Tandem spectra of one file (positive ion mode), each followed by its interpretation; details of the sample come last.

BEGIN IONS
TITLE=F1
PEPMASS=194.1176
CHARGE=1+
52.0498 1
53.0747 1
58.0656 18 C3H8N+
77.0597 1
78.0071 1
85.0762 1
87.0442 14 C4H7O2+
89.0599 13
91.1026 1
93.0700 2 C7H9+
107.0489 2
124.0866 2
133.0861 2
135.0442 45 C8H7O2+ loss of C3H9N
135.1165 3 C10H15+ loss of CHNO2
136.0479 3
136.0866 4
152.0826 2
153.0651 2
194.1173 100 C11H16NO2+ (precursor)
END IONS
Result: Composition C11H16NO2+; not identified further. It comes off at 421 s.
Ranked candidates for C11H16NO2 [M]+: (4-carboxyphenyl)methyl-trimethylazanium, C[N+](C)(C)Cc1ccc(C(=O)O)cc1 (35%) | other (65%)

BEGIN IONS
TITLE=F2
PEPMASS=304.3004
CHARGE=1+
58.0657 9 C3H8N+
80.0497 7 C5H6N+
87.8794 4
89.0236 4
90.9769 10
91.0542 39 C7H7+
100.0928 4
133.1014 5 C10H13+
155.8831 4
212.2369 18 C14H30N+ loss of C7H8
287.2365 5
304.2995 100 C21H38N+ (precursor)
END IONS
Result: [M]+ of C21H38N: Benzododecinium, CCCCCCCCCCCC[N+](C)(C)Cc1ccccc1, or an isomer much like it. Class: Benzene and substituted derivatives. It comes off at 423 s.
Ranked candidates for C21H38N [M]+: Benzododecinium, CCCCCCCCCCCC[N+](C)(C)Cc1ccccc1 (46%) | other (54%)

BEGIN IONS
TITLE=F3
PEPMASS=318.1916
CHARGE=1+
55.0184 19 C3H3O+
80.9480 11
82.9449 5
87.0441 2
90.9765 3
113.0598 100 C6H9O2+
114.0631 6
181.9493 6
END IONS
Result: C15H28NO6+; most likely C15H24O6 as [M+NH4]+. No structure assigned. It comes off at 427 s.
Ranked candidates for C15H24O6 [M+NH4]+: 2-[2-(2-prop-2-enoyloxypropoxy)propoxy]propyl prop-2-enoate, C=CC(=O)OCC(C)OCC(C)OCC(C)OC(=O)C=C (40%) | C=CC(=O)OCC(C)OCC(C)OC(C)COC(=O)C=C (13%) | C=CC(=O)OC(C)COCC(C)OCC(C)OC(=O)C=C (8%) | C=CC(=O)OCC(C)OC(C)COCC(C)OC(=O)C=C (3%) | 3-[3-(3-prop-2-enoyloxypropoxy)propoxy]propyl prop-2-enoate, C=CC(=O)OCCCOCCCOCCCOC(=O)C=C (3%) | other (33%)

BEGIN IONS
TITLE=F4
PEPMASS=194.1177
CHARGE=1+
58.0657 15 C3H8N+
59.0498 2
87.0442 13 C4H7O2+
89.0597 15
107.0491 2
107.0852 2
111.0915 1
133.0856 3
135.0443 62 C8H7O2+ loss of C3H9N
135.1171 3 C10H15+ loss of CHNO2
136.0870 2
139.8849 1
149.0601 2
152.1183 2
169.1549 1
194.1174 100 C11H16NO2+ (precursor)
END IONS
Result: Composition C11H16NO2+; not identified further. It comes off at 432 s.
Ranked candidates for C11H16NO2 [M]+: (4-carboxyphenyl)methyl-trimethylazanium, C[N+](C)(C)Cc1ccc(C(=O)O)cc1 (15%) | other (85%)

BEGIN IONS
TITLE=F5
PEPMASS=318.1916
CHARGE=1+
55.0184 12 C3H3O+
80.9482 11
82.9452 7
87.0440 3
90.9768 6
113.0599 100 C6H9O2+
114.0632 5
181.9501 3
END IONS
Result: C15H28NO6+; most likely C15H24O6 as [M+NH4]+. No structure assigned. It comes off at 438 s.
Ranked candidates for C15H24O6 [M+NH4]+: 2-[2-(2-prop-2-enoyloxypropoxy)propoxy]propyl prop-2-enoate, C=CC(=O)OCC(C)OCC(C)OCC(C)OC(=O)C=C (40%) | C=CC(=O)OCC(C)OCC(C)OC(C)COC(=O)C=C (13%) | C=CC(=O)OC(C)COCC(C)OCC(C)OC(=O)C=C (8%) | C=CC(=O)OCC(C)OC(C)COCC(C)OC(=O)C=C (3%) | 3-[3-(3-prop-2-enoyloxypropoxy)propoxy]propyl prop-2-enoate, C=CC(=O)OCCCOCCCOCCCOC(=O)C=C (3%) | other (33%)

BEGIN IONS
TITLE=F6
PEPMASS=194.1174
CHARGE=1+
58.0657 16 C3H8N+
59.0498 2
70.0650 2
72.0541 2
87.0443 24 C4H7O2+
89.0597 20
98.9142 2
116.9937 2
133.0862 4
135.0443 53 C8H7O2+ loss of C3H9N
135.0917 7
135.1168 9 C10H15+ loss of CHNO2
136.0477 4
136.0873 4
149.0595 3 C9H9O2+ loss of C2H7N
166.8605 2
194.1171 100 C11H16NO2+ (precursor)
END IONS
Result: Composition C11H16NO2+; not identified further. It comes off at 442 s.
Ranked candidates for C11H16NO2 [M]+: (4-carboxyphenyl)methyl-trimethylazanium, C[N+](C)(C)Cc1ccc(C(=O)O)cc1 (15%) | other (85%)

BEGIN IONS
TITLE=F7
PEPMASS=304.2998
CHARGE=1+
58.0657 15 C3H8N+
66.0212 2
80.0498 3 C5H6N+
91.0544 28 C7H7+
99.9484 2
159.1152 3
212.2379 24 C14H30N+ loss of C7H8
304.2999 100 C21H38N+ (precursor)
END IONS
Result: [M]+ of C21H38N: Benzododecinium, CCCCCCCCCCCC[N+](C)(C)Cc1ccccc1, or an isomer much like it. Class: Benzene and substituted derivatives. It comes off at 448 s.
Ranked candidates for C21H38N [M]+: Benzododecinium, CCCCCCCCCCCC[N+](C)(C)Cc1ccccc1 (48%) | other (52%)

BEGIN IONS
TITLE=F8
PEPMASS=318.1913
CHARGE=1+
55.0184 18 C3H3O+
80.9481 13
82.9451 9
90.9768 7
113.0598 100 C6H9O2+
114.0635 3
181.9498 6
END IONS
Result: C15H28NO6+; most likely C15H24O6 as [M+NH4]+. No structure assigned. It comes off at 449 s.
Ranked candidates for C15H24O6 [M+NH4]+: 2-[2-(2-prop-2-enoyloxypropoxy)propoxy]propyl prop-2-enoate, C=CC(=O)OCC(C)OCC(C)OCC(C)OC(=O)C=C (40%) | C=CC(=O)OCC(C)OCC(C)OC(C)COC(=O)C=C (13%) | C=CC(=O)OC(C)COCC(C)OCC(C)OC(=O)C=C (8%) | C=CC(=O)OCC(C)OC(C)COCC(C)OC(=O)C=C (3%) | 3-[3-(3-prop-2-enoyloxypropoxy)propoxy]propyl prop-2-enoate, C=CC(=O)OCCCOCCCOCCCOC(=O)C=C (3%) | other (33%)

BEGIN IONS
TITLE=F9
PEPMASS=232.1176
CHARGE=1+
73.0288 3
86.0603 6 C4H8NO+
87.0442 100 C4H7O2+
88.0476 5
90.9766 5
101.0598 3
130.0866 3
135.0029 3
158.0812 4 C7H12NO3+ loss of C3H6O2
162.9978 11
172.0971 48 C8H14NO3+ loss of C2H4O2
173.1003 4
END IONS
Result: C10H18NO5+; most likely C10H17NO5 as [M+H]+. No structure assigned. Class: Carboxylic acids and derivatives. It comes off at 449 s.
Ranked candidates for C10H17NO5 [M+H]+: 2-[acetyl(2-acetyloxyethyl)amino]ethyl acetate, CC(=O)OCCN(CCOC(C)=O)C(C)=O (35%) | other (65%)

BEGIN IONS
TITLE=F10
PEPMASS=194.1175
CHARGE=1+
58.0658 16 C3H8N+
59.0610 5
60.0414 3
76.9749 3
87.0441 37 C4H7O2+
89.0598 38
133.0867 7
135.0443 49 C8H7O2+ loss of C3H9N
135.0924 4
135.1167 13 C10H15+ loss of CHNO2
136.0870 5
149.0603 4 C9H9O2+ loss of C2H7N
149.1277 3
152.1185 4
167.0806 3
194.1171 100 C11H16NO2+ (precursor)
END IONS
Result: Composition C11H16NO2+; not identified further. It comes off at 452 s.
Ranked candidates: (3-carboxyphenyl)methyl-trimethylazanium, C[N+](C)(C)Cc1cccc(C(=O)O)c1 as [M]+ (22%) | (4-carboxyphenyl)methyl-trimethylazanium, C[N+](C)(C)Cc1ccc(C(=O)O)cc1 as [M]+ (17%) | 1,3-Benzodioxolylbutanamine, CCC(N)Cc1ccc2c(c1)OCO2 as [M+H]+ (11%) | C[N+](C)(C)CC(=O)c1ccc(O)cc1 as [M]+ (in silico) (3%) | other (47%)

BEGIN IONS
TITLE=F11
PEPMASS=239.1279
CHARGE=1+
59.0497 38 C3H7O+
84.9598 5
87.0439 3
89.0598 6 C4H9O2+
105.0337 100 C7H5O+
106.0370 5
163.0756 91 C10H11O2+ loss of C3H8O2
164.0785 13
239.1273 6 C13H19O4+ (precursor)
END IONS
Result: C13H19O4+; most likely C13H18O4 as [M+H]+. No structure assigned. It comes off at 482 s.
Ranked candidates for C13H18O4 [M+H]+: 2-[2-(2-methoxyethoxy)ethoxy]-1-phenylethanone, COCCOCCOCC(=O)c1ccccc1 (14%) | 1-(2-hydroxypropoxy)propan-2-yl benzoate, CC(O)COCC(C)OC(=O)c1ccccc1 (9%) | other (77%)

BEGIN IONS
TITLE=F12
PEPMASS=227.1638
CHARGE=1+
55.0548 12 C4H7+
71.0495 39 C4H7O+
83.0856 27 C6H11+
85.0649 11 C5H9O+
90.9768 24
93.0698 12 C7H9+
95.0856 13 C7H11+
99.0441 11 C5H7O2+
99.0807 15 C6H11O+
100.1121 39
105.0339 12 C7H5O+
107.0858 13 C8H11+
109.1014 100 C8H13+
121.1014 14
123.0808 47
125.0966 42
127.1121 46 C8H15O+
128.9510 12
149.0601 50
149.1322 11 C11H17+ loss of C2H6O3
151.1120 37 C10H15O+ loss of C3H8O2
163.9404 51
170.0817 37
173.1330 11 C13H17+ loss of 3 H2O
181.9512 33
186.9567 14
191.1430 14 C13H19O+ loss of 2 H2O
209.1531 52 C13H21O2+ loss of H2O
END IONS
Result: Composition C13H23O3+; not identified further. It comes off at 484 s.

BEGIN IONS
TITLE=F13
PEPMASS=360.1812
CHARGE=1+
62.0552 2
105.0336 49 C7H5O+
106.0369 3
129.0182 14 C5H5O4+
149.0599 16 C9H9O2+
163.0756 100 C10H11O2+
164.0790 12
185.0811 11 C9H13O4+
218.8681 3
232.9292 10
301.1922 4
313.7010 3
313.8556 2
END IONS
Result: C20H26NO5+; most likely C20H22O5 as [M+NH4]+. No structure assigned. Class: Benzene and substituted derivatives. It comes off at 486 s.
Ranked candidates for C20H22O5 [M+NH4]+: Di(propylene glycol) dibenzoate, CC(COCC(C)OC(=O)c1ccccc1)OC(=O)c1ccccc1 (30%) | 2-(2-benzoyloxypropoxy)propyl benzoate, CC(COC(=O)c1ccccc1)OCC(C)OC(=O)c1ccccc1 (14%) | 3-(3-benzoyloxypropoxy)propyl benzoate, O=C(OCCCOCCCOC(=O)c1ccccc1)c1ccccc1 (8%) | 2-(1-benzoyloxypropan-2-yloxy)propyl benzoate, CC(COC(=O)c1ccccc1)OC(C)COC(=O)c1ccccc1 (7%) | other (41%)

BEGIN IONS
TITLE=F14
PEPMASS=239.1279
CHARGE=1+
57.0342 2
59.0496 48 C3H7O+
89.0598 4
95.0495 2
105.0337 100 C7H5O+
106.0372 8
133.0865 2
163.0756 86 C10H11O2+ loss of C3H8O2
164.0791 10
221.1171 2
239.1278 3 C13H19O4+ (precursor)
END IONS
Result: C13H19O4+; most likely C13H18O4 as [M+H]+. No structure assigned. It comes off at 492 s.
Ranked candidates for C13H18O4 [M+H]+: 2-[2-(2-methoxyethoxy)ethoxy]-1-phenylethanone, COCCOCCOCC(=O)c1ccccc1 (14%) | 1-(2-hydroxypropoxy)propan-2-yl benzoate, CC(O)COCC(C)OC(=O)c1ccccc1 (9%) | other (77%)

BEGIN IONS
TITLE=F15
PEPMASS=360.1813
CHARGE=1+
59.0748 2
68.0278 2
91.0565 2
105.0337 48 C7H5O+
129.0182 13 C5H5O4+
149.0600 15 C9H9O2+
155.9194 3
163.0756 100 C10H11O2+
164.0792 13
185.0813 6 C9H13O4+
232.9289 6
250.0248 3
END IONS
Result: C20H26NO5+; most likely C20H22O5 as [M+NH4]+. No structure assigned. Class: Benzene and substituted derivatives. It comes off at 496 s.
Ranked candidates for C20H22O5 [M+NH4]+: Di(propylene glycol) dibenzoate, CC(COCC(C)OC(=O)c1ccccc1)OC(=O)c1ccccc1 (30%) | 2-(2-benzoyloxypropoxy)propyl benzoate, CC(COC(=O)c1ccccc1)OCC(C)OC(=O)c1ccccc1 (14%) | 3-(3-benzoyloxypropoxy)propyl benzoate, O=C(OCCCOCCCOC(=O)c1ccccc1)c1ccccc1 (8%) | 2-(1-benzoyloxypropan-2-yloxy)propyl benzoate, CC(COC(=O)c1ccccc1)OC(C)COC(=O)c1ccccc1 (7%) | other (41%)

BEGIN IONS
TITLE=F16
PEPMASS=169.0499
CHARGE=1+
67.0547 3
71.0495 3
79.0546 3
81.0335 3
81.0702 12 C6H9+ loss of C2O4
84.9598 10
95.0858 13
109.0285 34 C6H5O2+ loss of C2H4O2
109.0649 11
110.0601 5
111.0442 12 C6H7O2+ loss of C2H2O2
111.0806 3
116.9663 14
123.0807 14
123.1171 3
124.0761 3
125.0598 6 C7H9O2+ loss of CO2
126.0313 21 C6H6O3+•
128.9710 3
139.9825 13
140.0705 5
141.0549 100 C7H9O3+ loss of CO
141.0912 3
142.0584 6
146.9820 7
151.0756 6
154.0265 5
169.0498 62 C8H9O4+ (precursor)
END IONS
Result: C8H9O4+; most likely C8H8O4 as [M+H]+. No structure assigned. It comes off at 500 s.

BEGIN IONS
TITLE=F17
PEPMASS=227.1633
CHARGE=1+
55.0548 27 C4H7+
71.0495 40 C4H7O+
73.0285 11 C3H5O2+
81.0702 11 C6H9+
83.0857 26 C6H11+
85.0647 10 C5H9O+
90.9766 33
93.0699 13 C7H9+
95.0854 9 C7H11+
99.0442 37 C5H7O2+
99.0805 15 C6H11O+
100.1121 24
105.0332 14 C7H5O+
107.0856 14 C8H11+
109.1013 100 C8H13+
123.0806 45
125.0961 15
127.1117 29 C8H15O+
149.0600 48
149.1328 16 C11H17+ loss of C2H6O3
151.1117 49 C10H15O+ loss of C3H8O2
155.0706 11 C8H11O3+ loss of C5H12
163.9406 26
170.0809 27
173.1322 13 C13H17+ loss of 3 H2O
191.1429 13 C13H19O+ loss of 2 H2O
209.0820 9
209.1538 43 C13H21O2+ loss of H2O
END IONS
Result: C13H23O3+; most likely C13H22O3 as [M+H]+. No structure assigned. It comes off at 501 s.

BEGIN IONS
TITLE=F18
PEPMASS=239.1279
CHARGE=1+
57.0341 3
59.0497 50 C3H7O+
84.9600 2
89.0598 4
95.0491 2
95.0859 2
105.0337 100 C7H5O+
106.0370 8
163.0757 88 C10H11O2+ loss of C3H8O2
164.0793 11
END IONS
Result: C13H19O4+; most likely C13H18O4 as [M+H]+. No structure assigned. It comes off at 502 s.
Ranked candidates for C13H18O4 [M+H]+: 2-[2-(2-methoxyethoxy)ethoxy]-1-phenylethanone, COCCOCCOCC(=O)c1ccccc1 (14%) | 1-(2-hydroxypropoxy)propan-2-yl benzoate, CC(O)COCC(C)OC(=O)c1ccccc1 (9%) | other (77%)

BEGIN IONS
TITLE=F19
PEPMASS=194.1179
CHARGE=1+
58.0657 16 C3H8N+
59.0497 8 C3H7O+
89.0599 5
107.0492 3 C7H7O+ loss of C4H9NO
107.0857 1
121.1015 1
133.1011 1
135.0442 49 C8H7O2+ loss of C3H9N
135.0805 2
136.0477 5
138.0664 6
141.9704 5
142.9785 3
149.0964 2 C10H13O+ loss of CH3NO
156.9577 1
170.9734 8
194.1178 100 C11H16NO2+ (precursor)
END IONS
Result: Composition C11H16NO2+; not identified further. It comes off at 504 s.
Ranked candidates: 4-[2-(methylamino)propyl]benzoic acid, CNC(C)Cc1ccc(C(=O)O)cc1 as [M+H]+ (6%) | 3,4-Methylenedioxy-N-methylamphetamine (MDMA), CNC(C)Cc1ccc2c(c1)OCO2 as [M+H]+ (6%) | (4-carboxyphenyl)methyl-trimethylazanium, C[N+](C)(C)Cc1ccc(C(=O)O)cc1 as [M]+ (5%) | other (83%)

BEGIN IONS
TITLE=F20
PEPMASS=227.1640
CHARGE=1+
55.0549 12 C4H7+
71.0497 14 C4H7O+
81.0702 10 C6H9+
83.0857 18 C6H11+
90.9769 56
93.0700 32 C7H9+
99.0441 28 C5H7O2+
99.0799 12 C6H11O+
100.1123 15
105.0336 11 C7H5O+
107.0854 16 C8H11+
109.1014 100 C8H13+
121.1012 33
123.0805 67
125.0964 31
127.0756 13 C7H11O2+
127.1117 31 C8H15O+
133.1010 15 C10H13+ loss of C3H10O3
149.0596 62
149.1327 12 C11H17+ loss of C2H6O3
151.1122 62 C10H15O+ loss of C3H8O2
155.0706 11 C8H11O3+ loss of C5H12
163.9406 14
170.0816 33
173.1329 18 C13H17+ loss of 3 H2O
191.1429 18 C13H19O+ loss of 2 H2O
203.9391 11
209.1531 30 C13H21O2+ loss of H2O
END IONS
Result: C13H23O3+; most likely C13H22O3 as [M+H]+. No structure assigned. It comes off at 511 s.

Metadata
Species: Homo sapiens
Acquired on: Q Exactive
Study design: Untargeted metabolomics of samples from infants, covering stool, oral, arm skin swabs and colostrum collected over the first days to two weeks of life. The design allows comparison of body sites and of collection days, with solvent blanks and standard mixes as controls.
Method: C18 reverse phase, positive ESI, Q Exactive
Material: arm skin swab
Time: day 8
Extract: ethanol-water (9:1)
